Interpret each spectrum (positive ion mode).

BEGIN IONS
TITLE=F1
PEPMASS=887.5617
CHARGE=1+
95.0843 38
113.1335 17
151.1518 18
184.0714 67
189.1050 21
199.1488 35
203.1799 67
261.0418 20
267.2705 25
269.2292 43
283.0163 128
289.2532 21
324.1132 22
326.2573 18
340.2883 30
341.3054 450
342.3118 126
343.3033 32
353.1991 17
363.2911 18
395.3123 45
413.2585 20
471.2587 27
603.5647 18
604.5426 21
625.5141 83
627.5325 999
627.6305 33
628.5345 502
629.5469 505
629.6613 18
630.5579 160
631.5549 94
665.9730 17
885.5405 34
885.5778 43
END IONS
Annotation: Ion C47H84O13P+, likely [M+H]+ of C47H83O13P; structure open. Likely class: Glycerophospholipids. Estimated probability 0.96. Observed at 8.1 min.
Peak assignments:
  630.5579 C41H74O4+•
  629.5469 C41H73O4+
  627.5325 C41H71O4+
  625.5141 C34H74O7P+

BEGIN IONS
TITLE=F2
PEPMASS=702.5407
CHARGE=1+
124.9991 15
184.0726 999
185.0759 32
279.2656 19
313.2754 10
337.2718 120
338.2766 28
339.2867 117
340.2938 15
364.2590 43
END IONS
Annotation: The ion is C39H77NO7P+. Likely class: Glycerophospholipids. Estimated probability 0.96. Observed at 8.2 min.
Peak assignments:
  364.2590 C18H39NO4P+
  337.2718 C21H37O3+

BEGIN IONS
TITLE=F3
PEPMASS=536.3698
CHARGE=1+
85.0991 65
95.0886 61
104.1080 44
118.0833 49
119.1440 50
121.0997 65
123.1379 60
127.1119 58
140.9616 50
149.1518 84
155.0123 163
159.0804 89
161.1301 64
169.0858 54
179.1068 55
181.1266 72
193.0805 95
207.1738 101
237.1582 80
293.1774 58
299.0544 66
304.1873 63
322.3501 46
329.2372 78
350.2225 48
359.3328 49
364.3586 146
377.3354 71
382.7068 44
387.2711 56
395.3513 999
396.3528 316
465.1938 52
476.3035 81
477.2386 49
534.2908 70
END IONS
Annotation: Level 3: LPE 22:1 | C27H54NO7P | [M+H]+. Observed at 8.3 min.
Peak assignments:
  395.3513 C25H47O3+
  207.1738 C14H23O+
  179.1068 C11H15O2+
  169.0858 C9H13O3+
  159.0804 C11H11O+
  127.1119 C8H15O+

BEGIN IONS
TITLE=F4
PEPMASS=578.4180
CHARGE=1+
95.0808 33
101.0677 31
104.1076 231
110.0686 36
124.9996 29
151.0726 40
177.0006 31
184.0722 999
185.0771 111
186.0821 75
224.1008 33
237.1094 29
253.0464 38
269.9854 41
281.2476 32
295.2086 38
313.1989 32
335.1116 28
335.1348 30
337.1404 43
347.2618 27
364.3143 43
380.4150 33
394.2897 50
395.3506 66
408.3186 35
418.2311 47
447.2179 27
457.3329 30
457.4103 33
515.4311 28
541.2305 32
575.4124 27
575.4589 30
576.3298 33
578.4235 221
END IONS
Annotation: Level 3: LPC 22:1 | C30H60NO7P | [M+H]+. The chain is known only by its carbons and double bonds. Observed at 8.3 min.
Peak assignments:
  395.3506 C25H47O3+
  337.1404 C14H26O7P+
  104.1076 C5H14NO+

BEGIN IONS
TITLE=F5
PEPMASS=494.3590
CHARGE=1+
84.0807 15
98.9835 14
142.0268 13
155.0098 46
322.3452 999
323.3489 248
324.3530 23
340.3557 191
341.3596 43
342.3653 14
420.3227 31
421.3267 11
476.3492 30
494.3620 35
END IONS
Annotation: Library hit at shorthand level: LPE O-20:1 | C25H52NO6P | [M+H]+. Belongs to ether lysophosphatidylethanolamine. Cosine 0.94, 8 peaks. Observed at 8.4 min.
Peak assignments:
  494.3620 precursor
  476.3492 C25H51NO5P+ (H2O lost)
  420.3227 C22H47NO4P+ (C3H6O2 lost)
  340.3557 C22H46NO+
  322.3452 C22H44N+
  155.0098 C3H8O5P+

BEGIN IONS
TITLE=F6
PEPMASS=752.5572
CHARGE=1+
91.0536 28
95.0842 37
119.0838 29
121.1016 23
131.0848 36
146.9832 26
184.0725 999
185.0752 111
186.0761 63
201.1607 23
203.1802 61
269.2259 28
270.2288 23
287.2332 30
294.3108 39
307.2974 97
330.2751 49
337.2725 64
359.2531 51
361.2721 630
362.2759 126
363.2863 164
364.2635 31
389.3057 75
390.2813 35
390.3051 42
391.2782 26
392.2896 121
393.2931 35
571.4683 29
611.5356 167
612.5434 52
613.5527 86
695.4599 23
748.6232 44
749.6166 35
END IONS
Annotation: The ion is C43H79NO7P+. Likely class: Glycerophospholipids. Estimated probability 0.99. Observed at 8.5 min.
Peak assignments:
  613.5527 C41H73O3+
  611.5356 C41H71O3+
  392.2896 C24H40O4+•
  361.2721 C23H37O3+
  337.2725 C21H37O3+

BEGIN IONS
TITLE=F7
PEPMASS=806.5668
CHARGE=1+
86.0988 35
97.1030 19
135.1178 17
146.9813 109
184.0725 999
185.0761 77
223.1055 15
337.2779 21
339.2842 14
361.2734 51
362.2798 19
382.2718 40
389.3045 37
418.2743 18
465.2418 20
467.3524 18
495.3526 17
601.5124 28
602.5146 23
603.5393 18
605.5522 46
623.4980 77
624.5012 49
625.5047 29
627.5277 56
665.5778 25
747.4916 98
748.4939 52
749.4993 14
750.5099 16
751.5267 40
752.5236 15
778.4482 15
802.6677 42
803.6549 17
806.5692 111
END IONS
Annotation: Ion C46H81NO8P+, likely [M+H]+ of C46H80NO8P; structure open. Likely class: Glycerophospholipids. Estimated probability 0.91. Observed at 8.7 min.
Peak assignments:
  806.5692 precursor
  747.4916 C43H72O8P+ (C3H9N lost)
  623.4980 C34H72O7P+
  382.2718 C25H36NO2+
  361.2734 C23H37O3+

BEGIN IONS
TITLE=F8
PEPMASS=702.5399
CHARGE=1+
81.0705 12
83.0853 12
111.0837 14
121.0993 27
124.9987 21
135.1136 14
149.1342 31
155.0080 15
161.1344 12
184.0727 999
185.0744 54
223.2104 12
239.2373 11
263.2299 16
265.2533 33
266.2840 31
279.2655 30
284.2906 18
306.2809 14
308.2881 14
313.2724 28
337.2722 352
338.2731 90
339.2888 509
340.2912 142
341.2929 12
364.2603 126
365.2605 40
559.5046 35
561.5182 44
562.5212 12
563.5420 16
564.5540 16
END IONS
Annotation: The ion is C39H77NO7P+. Likely class: Glycerophospholipids. Estimated probability 1.00. Observed at 8.7 min.
Peak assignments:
  364.2603 C18H39NO4P+
  339.2888 C21H39O3+
  337.2722 C21H37O3+

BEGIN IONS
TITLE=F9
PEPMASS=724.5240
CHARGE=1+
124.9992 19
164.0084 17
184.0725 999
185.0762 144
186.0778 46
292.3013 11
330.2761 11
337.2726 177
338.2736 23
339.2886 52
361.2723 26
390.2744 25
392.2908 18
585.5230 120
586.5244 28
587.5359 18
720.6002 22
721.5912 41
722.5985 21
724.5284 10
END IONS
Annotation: The ion is C41H75NO7P+. Likely class: Glycerophospholipids. Estimated probability 0.94. Observed at 9.0 min.
Peak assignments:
  724.5284 precursor
  585.5230 C39H69O3+
  339.2886 C21H39O3+
  337.2726 C21H37O3+

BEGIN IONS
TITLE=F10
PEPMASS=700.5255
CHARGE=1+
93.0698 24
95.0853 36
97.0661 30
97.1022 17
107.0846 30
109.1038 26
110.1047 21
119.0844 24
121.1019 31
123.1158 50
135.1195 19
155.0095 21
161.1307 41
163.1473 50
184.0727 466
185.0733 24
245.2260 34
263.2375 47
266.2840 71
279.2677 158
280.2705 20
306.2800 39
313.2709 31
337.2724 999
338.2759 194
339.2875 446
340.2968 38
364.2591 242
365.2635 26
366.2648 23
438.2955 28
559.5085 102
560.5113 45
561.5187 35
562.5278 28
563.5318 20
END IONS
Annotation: The ion is C39H75NO7P+. Likely class: Glycerophospholipids. Estimated probability 1.00. Observed at 9.6 min.
Peak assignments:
  364.2591 C18H39NO4P+
  339.2875 C21H39O3+
  337.2724 C21H37O3+
  279.2677 C19H35O+
  266.2840 C18H36N+
  163.1473 C12H19+
  123.1158 C9H15+

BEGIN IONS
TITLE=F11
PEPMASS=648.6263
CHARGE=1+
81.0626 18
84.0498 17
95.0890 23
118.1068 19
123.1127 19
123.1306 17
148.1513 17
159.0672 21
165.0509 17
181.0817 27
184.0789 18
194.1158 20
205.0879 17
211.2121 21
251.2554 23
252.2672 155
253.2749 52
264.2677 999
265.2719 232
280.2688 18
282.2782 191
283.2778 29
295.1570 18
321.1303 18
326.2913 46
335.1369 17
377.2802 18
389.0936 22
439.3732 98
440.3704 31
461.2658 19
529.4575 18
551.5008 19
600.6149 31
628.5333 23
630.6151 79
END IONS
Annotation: Level 3: Cer 18:1;O2/24:1 | C42H81NO3 | [M+H]+. Double-bond positions are not determined. Observed at 9.7 min.
Peak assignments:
  630.6151 C42H80NO2+ (H2O lost)
  282.2782 C18H36NO+
  264.2677 C18H34N+
  252.2672 C17H34N+

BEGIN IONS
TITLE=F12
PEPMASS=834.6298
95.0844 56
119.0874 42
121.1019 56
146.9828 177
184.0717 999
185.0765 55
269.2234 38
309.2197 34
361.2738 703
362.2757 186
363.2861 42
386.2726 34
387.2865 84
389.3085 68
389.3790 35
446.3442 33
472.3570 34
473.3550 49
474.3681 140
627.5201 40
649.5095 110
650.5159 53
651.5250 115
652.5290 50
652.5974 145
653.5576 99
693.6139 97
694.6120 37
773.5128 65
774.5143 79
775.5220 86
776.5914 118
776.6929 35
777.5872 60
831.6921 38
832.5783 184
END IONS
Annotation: Unknown. Observed at 9.7 min.

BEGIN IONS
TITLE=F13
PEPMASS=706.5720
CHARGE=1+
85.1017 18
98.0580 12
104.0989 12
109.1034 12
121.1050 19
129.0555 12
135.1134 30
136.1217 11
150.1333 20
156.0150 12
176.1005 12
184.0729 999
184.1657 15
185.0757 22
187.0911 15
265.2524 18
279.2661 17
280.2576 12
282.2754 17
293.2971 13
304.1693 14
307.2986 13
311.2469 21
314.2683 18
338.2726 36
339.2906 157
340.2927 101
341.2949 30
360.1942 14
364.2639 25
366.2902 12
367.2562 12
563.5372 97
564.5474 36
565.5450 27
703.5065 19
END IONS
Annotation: Lipid: PC O-31:0 (C39H80NO7P, [M+H]+). Sum composition; the individual chains are not resolved. Observed at 9.7 min.
Peak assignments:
  563.5372 C37H71O3+
  339.2906 C24H37N+•

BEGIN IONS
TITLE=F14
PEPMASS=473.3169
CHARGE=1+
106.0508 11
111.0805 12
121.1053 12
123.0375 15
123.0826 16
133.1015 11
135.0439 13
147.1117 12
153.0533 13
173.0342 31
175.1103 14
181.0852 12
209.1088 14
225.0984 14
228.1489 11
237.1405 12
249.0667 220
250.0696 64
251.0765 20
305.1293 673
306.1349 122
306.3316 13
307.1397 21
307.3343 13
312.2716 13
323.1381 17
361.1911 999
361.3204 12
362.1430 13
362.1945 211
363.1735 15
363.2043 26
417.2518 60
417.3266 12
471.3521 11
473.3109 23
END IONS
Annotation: Ion C29H46O3P+, likely [M+H]+ of C29H45O3P; structure open. Likely class: Benzene and substituted derivatives. Estimated probability 0.93. Observed at 9.8 min.
Peak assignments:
  473.3109 precursor
  361.1911 C21H30O3P+
  305.1293 C17H22O3P+
  249.0667 C13H14O3P+
Chance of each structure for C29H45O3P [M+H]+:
  CC(C)(C)c1ccc(OP(C)(=O)Oc2ccc(C(C)(C)C)cc2C(C)(C)C)c(C(C)(C)C)c1, p=0.25
  bis(2,4-ditert-butylphenyl) methyl phosphite, COP(Oc1ccc(C(C)(C)C)cc1C(C)(C)C)Oc1ccc(C(C)(C)C)cc1C(C)(C)C, p=0.14
  Cc1cc(C(C)(C)C)c(OP(O)Oc2ccc(C(C)(C)C)cc2C(C)(C)C)c(C(C)(C)C)c1, p=0.11
  other, p=0.50

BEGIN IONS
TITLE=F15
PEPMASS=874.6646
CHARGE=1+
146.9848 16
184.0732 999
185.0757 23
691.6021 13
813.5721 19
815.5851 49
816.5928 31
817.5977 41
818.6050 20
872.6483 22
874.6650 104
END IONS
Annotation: Level 3: PC O-44:7 | C52H92NO7P | [M+H]+. Observed at 10.0 min.

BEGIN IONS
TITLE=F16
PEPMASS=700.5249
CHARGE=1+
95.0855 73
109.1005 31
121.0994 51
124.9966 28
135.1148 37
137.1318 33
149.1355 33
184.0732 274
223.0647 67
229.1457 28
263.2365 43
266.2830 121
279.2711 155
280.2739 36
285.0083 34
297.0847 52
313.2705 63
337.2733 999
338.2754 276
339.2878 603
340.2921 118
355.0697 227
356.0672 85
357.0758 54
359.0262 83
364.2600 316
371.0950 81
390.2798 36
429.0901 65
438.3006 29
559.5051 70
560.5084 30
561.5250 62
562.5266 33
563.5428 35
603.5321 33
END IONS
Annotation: The ion is C39H75NO7P+. Likely class: Glycerophospholipids. Estimated probability 1.00. Observed at 10.1 min.
Peak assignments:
  559.5051 C37H67O3+
  364.2600 C18H39NO4P+
  339.2878 C21H39O3+
  337.2733 C21H37O3+
  266.2830 C18H36N+
  263.2365 C18H31O+
  95.0855 C7H11+

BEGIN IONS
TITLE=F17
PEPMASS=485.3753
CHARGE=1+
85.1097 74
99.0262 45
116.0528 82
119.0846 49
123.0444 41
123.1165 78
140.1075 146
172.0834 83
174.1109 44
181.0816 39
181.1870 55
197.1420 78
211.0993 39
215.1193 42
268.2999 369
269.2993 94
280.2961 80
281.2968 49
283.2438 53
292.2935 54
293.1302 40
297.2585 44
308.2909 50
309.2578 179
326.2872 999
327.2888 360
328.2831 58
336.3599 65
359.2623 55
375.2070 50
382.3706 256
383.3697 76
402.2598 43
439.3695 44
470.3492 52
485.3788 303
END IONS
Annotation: Ion C27H53N2O3S+, likely [M+H]+ of C27H52N2O3S; structure open. Likely class: Carboxylic acids and derivatives. Estimated probability 0.91. Observed at 10.1 min.
Peak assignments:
  485.3788 precursor
  439.3695 C26H51N2OS+ (CH2O2 lost)
  383.3697 C25H51S+
  328.2831 C19H38NO3+
  326.2872 C20H40NS+
  283.2438 C18H35S+
  268.2999 C18H38N+
  174.1109 C8H16NO3+
  123.1165 C9H15+
  123.0444 C7H7O2+
  119.0846 C9H11+
  116.0528 C5H10NS+
  99.0262 C5H7S+

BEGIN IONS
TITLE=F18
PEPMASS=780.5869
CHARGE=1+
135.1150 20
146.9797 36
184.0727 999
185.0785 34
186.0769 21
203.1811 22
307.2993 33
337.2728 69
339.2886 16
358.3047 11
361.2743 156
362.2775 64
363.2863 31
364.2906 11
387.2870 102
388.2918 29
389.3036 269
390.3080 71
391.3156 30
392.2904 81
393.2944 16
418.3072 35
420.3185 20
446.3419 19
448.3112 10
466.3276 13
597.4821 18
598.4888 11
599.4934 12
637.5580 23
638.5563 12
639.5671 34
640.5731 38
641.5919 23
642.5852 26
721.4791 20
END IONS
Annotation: The ion is C45H83NO7P+. Likely class: Glycerophospholipids. Estimated probability 0.95. Observed at 10.2 min.
Peak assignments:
  392.2904 C20H43NO4P+
  389.3036 C25H41O3+
  387.2870 C25H39O3+
  361.2743 C26H35N+•
  337.2728 C21H37O3+

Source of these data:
Sample origin: Homo sapiens
Mass spectrometer: maXis
Preparation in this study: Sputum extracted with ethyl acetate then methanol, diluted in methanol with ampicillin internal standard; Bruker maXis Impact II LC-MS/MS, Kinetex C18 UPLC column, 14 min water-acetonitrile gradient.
Run details: clinical group: cystic fibrosis; method: Bruker maXis Impact II, C18 reversed-phase LC-MS/MS; extract: ethyl acetate and methanol; material: sputum
Study: Longitudinal CF Sputum Samples
